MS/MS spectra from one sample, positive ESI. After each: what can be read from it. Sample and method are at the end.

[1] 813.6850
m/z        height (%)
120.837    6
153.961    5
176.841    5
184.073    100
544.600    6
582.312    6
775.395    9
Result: SM 42:2;O2, C47H93N2O6P, [M+H]+; sphingomyelin by its class-specific fragments.

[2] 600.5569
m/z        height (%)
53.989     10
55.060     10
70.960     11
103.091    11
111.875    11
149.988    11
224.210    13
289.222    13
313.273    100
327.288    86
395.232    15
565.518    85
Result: Peaks explained: 565.518 C36H69O4+, 327.288 C20H39O3+, 313.273 C19H37O3+. [M+NH4]+ of DG 16:0_17:0, C36H70O5 (rule-based lipid annotation). Branching and the place of the chain on the backbone are not determined.

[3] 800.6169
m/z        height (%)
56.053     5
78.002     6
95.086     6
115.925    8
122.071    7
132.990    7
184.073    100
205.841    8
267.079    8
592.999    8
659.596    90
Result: Fragment formulas: 659.596 C43H79O4+, 184.073 C5H15NO4P+, 95.086 C7H11+. Composition C45H87NO8P+; not identified further.

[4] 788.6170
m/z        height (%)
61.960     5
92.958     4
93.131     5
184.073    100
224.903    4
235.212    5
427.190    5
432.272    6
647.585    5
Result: [M+H]+ of PC 36:1, C44H86NO8P (rule-based lipid annotation).

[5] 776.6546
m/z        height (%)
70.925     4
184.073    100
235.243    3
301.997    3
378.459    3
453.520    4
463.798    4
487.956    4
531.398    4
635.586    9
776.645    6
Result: [M+H]+ of PC O-36:0, C44H90NO7P (rule-based lipid annotation).

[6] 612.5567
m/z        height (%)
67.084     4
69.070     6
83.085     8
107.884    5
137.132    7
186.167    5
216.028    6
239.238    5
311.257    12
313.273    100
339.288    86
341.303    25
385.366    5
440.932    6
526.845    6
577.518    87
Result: Peaks explained: 577.518 C37H69O4+, 339.288 C21H39O3+, 313.273 C19H37O3+. [M+NH4]+ of DG 16:0_18:1, C37H70O5 (rule-based lipid annotation). Double-bond positions are not determined.

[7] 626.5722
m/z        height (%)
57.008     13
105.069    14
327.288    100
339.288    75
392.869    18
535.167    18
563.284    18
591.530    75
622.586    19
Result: Fragments: 339.288 C21H39O3+, 327.288 C20H39O3+, 105.069 C8H9+. DG 17:0_18:1, C38H72O5, [M+NH4]+; diacylglycerol by its class-specific fragments. Double-bond positions are not determined.

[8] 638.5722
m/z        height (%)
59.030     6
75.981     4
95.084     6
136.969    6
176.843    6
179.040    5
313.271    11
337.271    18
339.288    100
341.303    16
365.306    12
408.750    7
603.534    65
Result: Peaks explained: 603.534 C39H71O4+, 341.303 C21H41O3+, 339.288 C21H39O3+, 337.271 C21H37O3+. Level 3: DG 18:1_18:1 | C39H72O5 | [M+NH4]+.

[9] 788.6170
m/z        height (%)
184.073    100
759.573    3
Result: Lipid: PC 36:1 (C44H86NO8P, [M+H]+).

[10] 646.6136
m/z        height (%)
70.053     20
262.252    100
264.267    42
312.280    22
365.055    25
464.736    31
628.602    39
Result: Main product ions: 628.602 C42H78NO2+, 264.267 C18H34N+, 262.252 C18H32N+. Composition C42H80NO3+; not identified further.

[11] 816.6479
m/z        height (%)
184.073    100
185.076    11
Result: PC 38:1, C46H90NO8P, [M+H]+; phosphatidylcholine by its class-specific fragments.

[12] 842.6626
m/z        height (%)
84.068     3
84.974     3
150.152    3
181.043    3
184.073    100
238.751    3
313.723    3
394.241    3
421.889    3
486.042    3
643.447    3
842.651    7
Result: [M+H]+ of PC 40:2, C48H92NO8P (rule-based lipid annotation).

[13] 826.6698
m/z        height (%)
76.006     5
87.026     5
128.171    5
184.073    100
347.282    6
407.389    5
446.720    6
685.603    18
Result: Lipid: PC O-40:3 (C48H92NO7P, [M+H]+).

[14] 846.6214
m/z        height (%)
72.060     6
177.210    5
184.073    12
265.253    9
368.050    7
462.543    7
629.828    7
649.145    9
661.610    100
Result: PS 40:1, C46H88NO10P, [M+H]+; phosphatidylserine by its class-specific fragments.

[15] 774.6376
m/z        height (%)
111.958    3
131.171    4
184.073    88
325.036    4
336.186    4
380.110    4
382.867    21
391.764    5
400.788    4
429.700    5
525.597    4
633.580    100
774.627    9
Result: Assigned ions: 633.580 C41H77O4+, 184.073 C5H15NO4P+. [M+H]+ of PC O-36:1, C44H88NO7P (rule-based lipid annotation).

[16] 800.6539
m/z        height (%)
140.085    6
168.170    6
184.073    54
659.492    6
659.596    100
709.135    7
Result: Fragment formulas: 659.596 C43H79O4+, 184.073 C5H15NO4P+. Level 3: PC O-38:2 | C46H90NO7P | [M+H]+. Sum composition; the individual chains are not resolved.

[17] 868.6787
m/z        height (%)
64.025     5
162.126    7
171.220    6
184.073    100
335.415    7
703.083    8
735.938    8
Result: Peaks explained: 184.073 C5H15NO4P+, 162.126 C11H16N+. Lipid: PC 42:3 (C50H94NO8P, [M+H]+).

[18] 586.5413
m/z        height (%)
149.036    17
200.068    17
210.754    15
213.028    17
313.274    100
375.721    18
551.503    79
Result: Fragment formulas: 551.503 C35H67O4+, 313.274 C19H37O3+. Fragments are those of a diacylglycerol. Mass fits DG 16:0_16:0, C35H68O5, as [M+NH4]+.

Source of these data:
Species: Homo sapiens
Acquired on: Thermo Q Exactive Orbitrap
Strain: CWR22res
Material: prostate cancer cells
Extract: butanol-methanol 1:1
Genotype: THEM6 overexpression
Sample metadata: condition: CWR22res_T6_OE; chromatography: Reversed phase; Acquity CSH C18 (100 x 2.1mm, 1.7um)
Title: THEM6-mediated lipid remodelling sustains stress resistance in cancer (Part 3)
